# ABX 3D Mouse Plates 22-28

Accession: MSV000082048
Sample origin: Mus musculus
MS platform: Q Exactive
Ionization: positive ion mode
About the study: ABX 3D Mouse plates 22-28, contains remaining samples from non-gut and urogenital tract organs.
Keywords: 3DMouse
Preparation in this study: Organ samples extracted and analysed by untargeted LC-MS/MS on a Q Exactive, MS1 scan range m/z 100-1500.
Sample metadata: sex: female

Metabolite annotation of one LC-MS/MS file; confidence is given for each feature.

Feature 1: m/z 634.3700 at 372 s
ion 184.073: 100 [C5H15NO4P+]
ion 104.107: 18 [C5H14NO+]
ion 86.096: 17 [C5H12N+]
-> The ion is C31H57NO10P+. Likely class: Glycerophospholipids.

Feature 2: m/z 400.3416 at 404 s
ion 85.028: 100 [C4H5O2+]
ion 400.340: 34 [C23H46NO4+ (precursor)]
ion 60.081: 10 [C3H10N+]
ion 86.096: 6 [C5H12N+]
-> Level 3: CAR 16:0 | C23H45NO4 | [M+H]+. The spectrum gives chain length, not branching or attachment site.

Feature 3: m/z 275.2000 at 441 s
ion 275.200: 100 [C18H27O2+ (precursor)]
ion 133.101: 22 [C10H13+]
ion 257.190: 21 [C18H25O+ (loss of H2O)]
ion 105.070: 19 [C8H9+]
ion 95.085: 18 [C7H11+]
ion 119.085: 17 [C9H11+]
ion 81.070: 16 [C6H9+]
ion 123.080: 16 [C8H11O+]
ion 67.054: 16 [C5H7+]
ion 147.117: 15 [C11H15+]
ion 93.070: 15 [C7H9+]
ion 145.101: 13 [C11H13+]
ion 91.054: 12 [C7H7+]
ion 107.085: 12 [C8H11+]
ion 163.112: 12 [C11H15O+]
ion 131.085: 11 [C10H11+]
ion 121.065: 11 [C8H9O+]
ion 137.096: 10 [C9H13O+]
-> FA 18:4;O, C18H28O3, [M+H-H2O]+ (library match).

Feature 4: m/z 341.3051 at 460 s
ion 341.305: 100 [C21H41O3+ (precursor)]
ion 71.086: 34 [C5H11+]
ion 57.070: 30 [C4H9+]
ion 95.086: 15 [C7H11+]
ion 85.101: 13 [C6H13+]
ion 67.055: 9 [C5H7+]
ion 282.968: 7
ion 226.889: 6
-> [M+H-H2O]+ of MG 18:0, C21H42O4.
